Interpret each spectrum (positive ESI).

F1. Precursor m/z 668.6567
60.045 / 37 C2H6NO+, 264.268 / 23 C18H34N+, 265.253 / 8 C18H33O+, 282.279 / 40 C18H36NO+, 300.290 / 33 C18H38NO2+, 318.301 / 16 C18H40NO3+, 368.389 / 12 C24H50NO+, 632.635 / 13 C42H82NO2+, 650.645 / 100 C42H84NO3+, 668.659 / 12 C42H86NO4+ (precursor)
Annotation: Composition C42H86NO4+; not identified further. Likely class: Sphingolipids. Estimated probability 1.00.

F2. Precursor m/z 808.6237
90.029 / 16, 142.948 / 20, 164.929 / 25, 203.179 / 20 C15H23+, 361.275 / 100 C23H37O3+, 448.355 / 42 C24H51NO4P+
Annotation: Composition C47H87NO7P+; not identified further. Likely class: Glycerophospholipids. Estimated probability 0.92.

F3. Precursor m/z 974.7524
184.073 / 5, 252.269 / 12 C17H34N+, 264.268 / 100 C18H34N+, 277.910 / 3, 282.280 / 7 C18H36NO+, 348.902 / 4, 368.391 / 3 C24H50NO+, 614.620 / 15, 632.634 / 43, 956.735 / 5
Annotation: Level 3: C54H103NO13 | [M+H]+ | Hex2Cer 18:1;O2/24:0 or isomer. Belongs to dihexosylceramide. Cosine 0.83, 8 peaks.

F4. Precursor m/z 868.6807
77.889 / 4, 184.074 / 100 C5H15NO4P+, 198.184 / 5, 219.913 / 5, 649.609 / 5, 652.878 / 6, 821.143 / 5
Annotation: phosphatidylcholine; PC 42:3; C50H94NO8P; [M+H]+. Sum composition; the individual chains are not resolved.

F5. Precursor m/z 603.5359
69.070 / 12 C5H9+, 81.070 / 14 C6H9+, 83.086 / 15 C6H11+, 95.086 / 22 C7H11+, 97.101 / 13 C7H13+, 107.086 / 3 C8H11+, 109.102 / 13 C8H13+, 111.117 / 3 C8H15+, 121.101 / 8 C9H13+, 123.117 / 4 C9H15+, 135.117 / 8 C10H15+, 149.132 / 5 C11H17+, 153.128 / 3 C10H17O+, 247.243 / 4 C18H31+, 265.251 / 16, 299.087 / 2, 335.047 / 2, 340.399 / 3, 380.099 / 3, 406.812 / 4, 431.652 / 2, 603.535 / 100 C39H71O4+ (precursor)
Annotation: C39H71O4+; most likely C39H72O5 as [M+H-H2O]+. No structure assigned. Estimated probability 0.99.

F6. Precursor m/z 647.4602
147.117 / 1 C11H15+, 347.177 / 2 C20H28O3P+, 385.229 / 1, 441.292 / 8, 591.395 / 2 C38H56O3P+, 647.459 / 100 C42H64O3P+ (precursor)
Annotation: C42H64O3P+; most likely C42H63O3P as [M+H]+. No structure assigned. Likely class: Benzene and substituted derivatives. Estimated probability 0.96.
Candidates for C42H63O3P [M+H]+, with the chance of each: Irgafos 168, CC(C)(C)c1ccc(OP(Oc2ccc(C(C)(C)C)cc2C(C)(C)C)Oc2ccc(C(C)(C)C)cc2C(C)(C)C)c(C(C)(C)C)c1, p=0.44 | tris(3,5-ditert-butylphenyl) phosphite, CC(C)(C)c1cc(OP(Oc2cc(C(C)(C)C)cc(C(C)(C)C)c2)Oc2cc(C(C)(C)C)cc(C(C)(C)C)c2)cc(C(C)(C)C)c1, p=0.03 | not listed, p=0.53

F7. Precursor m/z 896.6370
69.076 / 5, 84.867 / 5, 96.120 / 5, 120.966 / 7, 123.917 / 5, 143.007 / 5, 154.151 / 5, 154.881 / 6, 184.073 / 30, 207.998 / 100 C3H8NNaO6P+, 272.796 / 5, 295.307 / 6, 405.495 / 6, 671.473 / 6, 728.398 / 6, 896.625 / 8
Annotation: [M+Na]+ of PS 42:1, C48H92NO10P. Another ion of the same compound would help confirm this. Estimated probability 0.92.

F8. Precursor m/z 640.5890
224.775 / 10, 339.289 / 85 C21H39O3+, 341.305 / 100 C21H41O3+, 350.343 / 10 C23H44NO+, 543.392 / 10, 605.553 / 70 C39H73O4+, 630.469 / 12, 632.162 / 11
Annotation: Fragments are those of a diacylglycerol. Mass fits DG 18:0_18:1, C39H74O5, as [M+NH4]+.

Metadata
Species: Homo sapiens
MS platform: Thermo Q Exactive Orbitrap
Study design: Lipidomics of LNCaP AI prostate cancer cells, with THEM6 knockout clones studied against control cells. Runs are labelled T0, T1 and T7 across three independent experiments, and in positive and negative polarity.
Method: positive polarity, reversed-phase C18
Strain: LNCaP AI
Material: LNCaP AI cells
Extract: butanol-methanol (1:1)
This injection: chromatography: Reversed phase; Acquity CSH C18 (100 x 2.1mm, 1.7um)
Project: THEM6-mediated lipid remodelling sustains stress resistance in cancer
